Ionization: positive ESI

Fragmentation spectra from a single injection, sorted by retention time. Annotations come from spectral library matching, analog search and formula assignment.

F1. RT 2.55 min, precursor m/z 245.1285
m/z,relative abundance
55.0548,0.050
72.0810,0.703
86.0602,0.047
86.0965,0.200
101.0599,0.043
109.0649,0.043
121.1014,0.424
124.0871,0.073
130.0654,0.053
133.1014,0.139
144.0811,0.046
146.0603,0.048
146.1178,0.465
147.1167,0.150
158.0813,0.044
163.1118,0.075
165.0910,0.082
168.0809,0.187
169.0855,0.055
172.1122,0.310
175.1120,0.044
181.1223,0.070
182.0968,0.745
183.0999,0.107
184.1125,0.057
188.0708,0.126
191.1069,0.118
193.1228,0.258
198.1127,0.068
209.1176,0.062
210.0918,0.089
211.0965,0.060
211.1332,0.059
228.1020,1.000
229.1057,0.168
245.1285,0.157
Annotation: The ion is C14H17N2O2+. Estimated probability 1.00.
Peak formulas, by exact mass: 55.0548 C4H7+ loss of C10H10N2O2; 72.0810 C4H10N+ loss of C10H7NO2; 86.0602 C4H8NO+ loss of C10H9NO; 86.0965 C5H12N+ loss of C9H5NO2; 101.0599 C5H9O2+ loss of C9H8N2; 109.0649 C7H9O+ loss of C7H8N2O; 121.1014 C9H13+ loss of C5H4N2O2; 130.0654 C9H8N+ loss of C5H9NO2; 133.1014 C10H13+ loss of C4H4N2O2; 144.0811 C10H10N+ loss of C4H7NO2; 146.0603 C9H8NO+ loss of C5H9NO; 147.1167 C11H15+ loss of C3H2N2O2; 163.1118 C11H15O+ loss of C3H2N2O; 165.0910 C10H13O2+ loss of C4H4N2; 168.0809 C12H10N+ loss of C2H7NO2; 172.1122 C12H14N+ loss of C2H3NO2; 175.1120 C12H15O+ loss of C2H2N2O; 182.0968 C13H12N+ loss of CH5NO2; 184.1125 C13H14N+ loss of CH3NO2; 188.0708 C11H10NO2+ loss of C3H7N; 191.1069 C12H15O2+ loss of C2H2N2; 210.0918 C14H12NO+ loss of H2O + NH3; 228.1020 C14H14NO2+ loss of NH3; 245.1285 C14H17N2O2+ precursor

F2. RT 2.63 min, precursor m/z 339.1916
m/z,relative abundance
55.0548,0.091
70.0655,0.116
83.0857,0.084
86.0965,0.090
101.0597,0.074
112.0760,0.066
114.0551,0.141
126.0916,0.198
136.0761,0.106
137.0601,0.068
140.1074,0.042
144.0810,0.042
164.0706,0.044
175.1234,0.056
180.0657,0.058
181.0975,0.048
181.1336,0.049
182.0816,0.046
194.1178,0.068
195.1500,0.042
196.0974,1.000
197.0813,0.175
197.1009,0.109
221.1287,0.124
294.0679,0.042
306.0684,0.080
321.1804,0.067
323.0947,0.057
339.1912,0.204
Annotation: Tentative composition C17H27N2O5+. This ion alone may not settle the call. Estimated probability 0.67.
Peak formulas, by exact mass: 55.0548 C4H7+; 70.0655 C4H8N+; 83.0857 C6H11+; 86.0965 C5H12N+; 101.0597 C5H9O2+; 112.0760 C6H10NO+; 114.0551 C5H8NO2+; 126.0916 C7H12NO+; 136.0761 C8H10NO+; 137.0601 C8H9O2+; 140.1074 C8H14NO+ loss of C9H13NO4; 144.0810 C10H10N+ loss of C7H17NO5; 164.0706 C9H10NO2+ loss of C8H17NO3; 175.1234 C11H15N2+ loss of C6H12O5; 180.0657 C9H10NO3+ loss of C8H17NO2; 181.0975 C9H13N2O2+ loss of C8H14O3; 181.1336 C10H17N2O+ loss of C7H10O4; 182.0816 C9H12NO3+ loss of C8H15NO2; 194.1178 C11H16NO2+ loss of C6H11NO3; 195.1500 C11H19N2O+ loss of C6H8O4; 196.0974 C10H14NO3+ loss of C7H13NO2; 197.0813 C10H13O4+ loss of C7H14N2O; 221.1287 C12H17N2O2+ loss of C5H10O3; 321.1804 C17H25N2O4+ loss of H2O; 339.1912 C17H27N2O5+ precursor

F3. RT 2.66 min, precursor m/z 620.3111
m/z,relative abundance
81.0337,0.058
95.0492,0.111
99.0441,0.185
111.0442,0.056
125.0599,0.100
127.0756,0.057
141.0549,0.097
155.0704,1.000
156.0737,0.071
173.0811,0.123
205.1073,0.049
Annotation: Ion C25H50NO16+, likely [M+NH4]+ of C25H46O16; structure open. Estimated probability 0.91.
Ranked candidates for C25H46O16 [M+NH4]+: COCC1OC(OC2C(COC)OC(OC)C(OC)C2OC)C(OC)C(OC)C1OC1OC(CO)C(O)C(O)C1O (4%); COCC1OC(CO)C(OCC2OC(CO)C(COCC3OC(CO)C(COC)C(O)C3O)C(O)C2O)C(O)C1O (4%); COCC1OC(O)C(OC)C(OC)C1OC1OC(COC)C(OC2OC(CO)C(O)C(OC)C2O)C(OC)C1OC (in silico) (3%); something else (89%)
Peak formulas, by exact mass: 81.0337 C5H5O+; 95.0492 C6H7O+; 99.0441 C5H7O2+; 111.0442 C6H7O2+; 125.0599 C7H9O2+; 127.0756 C7H11O2+; 141.0549 C7H9O3+; 155.0704 C8H11O3+; 173.0811 C8H13O4+; 205.1073 C9H17O5+

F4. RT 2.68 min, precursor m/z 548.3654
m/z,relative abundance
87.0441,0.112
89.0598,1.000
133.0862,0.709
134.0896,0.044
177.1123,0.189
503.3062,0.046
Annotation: Ion C24H54NO12+, likely [M+NH4]+ of C24H50O12; structure open. Class: Organooxygen compounds. Estimated probability 0.94.
Ranked candidates for C24H50O12 [M+NH4]+: CCOCCOCCOCCOCCOCCOCCOCCOCCOCCOCCOCCO (in silico) (13%); something else (87%)
Peak formulas, by exact mass: 87.0441 C4H7O2+; 89.0598 C4H9O2+; 133.0862 C6H13O3+; 177.1123 C8H17O4+; 503.3062 C22H47O12+ loss of C2H7N

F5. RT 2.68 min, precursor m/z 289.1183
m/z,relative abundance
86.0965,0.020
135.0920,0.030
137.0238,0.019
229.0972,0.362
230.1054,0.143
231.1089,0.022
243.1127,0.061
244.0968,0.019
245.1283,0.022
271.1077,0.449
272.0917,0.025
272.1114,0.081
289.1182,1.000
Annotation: Ion C15H17N2O4+, likely [M+H]+ of C15H16N2O4; structure open. Estimated probability 0.86.
Peak formulas, by exact mass: 86.0965 C5H12N+; 135.0920 C8H11N2+ loss of C7H6O4; 137.0238 C7H5O3+ loss of C8H12N2O; 229.0972 C13H13N2O2+ loss of C2H4O2; 230.1054 C13H14N2O2+•; 243.1127 C14H15N2O2+ loss of CH2O2; 244.0968 C14H14NO3+ loss of CH3NO; 245.1283 C14H17N2O2+ loss of CO2; 271.1077 C15H15N2O3+ loss of H2O; 272.0917 C15H14NO4+ loss of NH3; 289.1182 C15H17N2O4+ precursor

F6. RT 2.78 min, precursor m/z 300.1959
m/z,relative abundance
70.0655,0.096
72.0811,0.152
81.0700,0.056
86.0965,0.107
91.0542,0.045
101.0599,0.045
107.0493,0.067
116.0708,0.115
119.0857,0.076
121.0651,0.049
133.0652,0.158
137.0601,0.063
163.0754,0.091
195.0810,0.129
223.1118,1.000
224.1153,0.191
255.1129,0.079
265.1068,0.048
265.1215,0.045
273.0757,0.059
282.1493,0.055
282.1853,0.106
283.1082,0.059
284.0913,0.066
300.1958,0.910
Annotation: The ion is C19H26NO2+. Estimated probability 0.99.
Ranked candidates for C19H25NO2 [M+H]+: CC(C)NCCC(c1ccccc1)c1cc(CO)ccc1O (49%); something else (51%)
Peak formulas, by exact mass: 70.0655 C4H8N+; 72.0811 C4H10N+; 81.0700 C6H9+; 86.0965 C5H12N+; 91.0542 C7H7+; 101.0599 C5H9O2+ loss of C14H17N; 107.0493 C7H7O+ loss of C12H19NO; 116.0708 C5H10NO2+ loss of C14H16; 119.0857 C9H11+ loss of C10H15NO2; 121.0651 C8H9O+ loss of C11H17NO; 133.0652 C9H9O+ loss of C10H17NO; 137.0601 C8H9O2+ loss of C11H17N; 163.0754 C10H11O2+ loss of C9H15N; 223.1118 C16H15O+ loss of C3H11NO; 282.1853 C19H24NO+ loss of H2O; 300.1958 C19H26NO2+ precursor

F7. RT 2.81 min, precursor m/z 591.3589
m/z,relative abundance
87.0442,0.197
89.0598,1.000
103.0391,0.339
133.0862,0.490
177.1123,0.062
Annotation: C26H54O14, [M+H]+: HO-PEG13-OH or an isomer (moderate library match). OCCOCCOCCOCCOCCOCCOCCOCCOCCOCCOCCOCCOCCO.
Peak formulas, by exact mass: 87.0442 C4H7O2+; 89.0598 C4H9O2+; 133.0862 C6H13O3+; 177.1123 C8H17O4+

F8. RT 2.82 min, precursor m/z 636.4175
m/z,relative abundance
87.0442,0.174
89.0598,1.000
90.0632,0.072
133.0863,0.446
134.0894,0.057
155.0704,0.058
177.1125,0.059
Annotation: Ion C28H62NO14+, likely [M+NH4]+ of C28H58O14; structure open. Class: Organooxygen compounds. Estimated probability 0.93.
Ranked candidates for C28H58O14 [M+NH4]+: CCOCCOCCOCCOCCOCCOCCOCCOCCOCCOCCOCCOCCOCCO (19%); OCCOCCOCCOCCOCCOCCOCCCCOCCOCCOCCOCCOCCOCCO (in silico) (13%); something else (68%)
Peak formulas, by exact mass: 87.0442 C4H7O2+; 89.0598 C4H9O2+; 133.0863 C6H13O3+; 155.0704 C8H11O3+; 177.1125 C8H17O4+
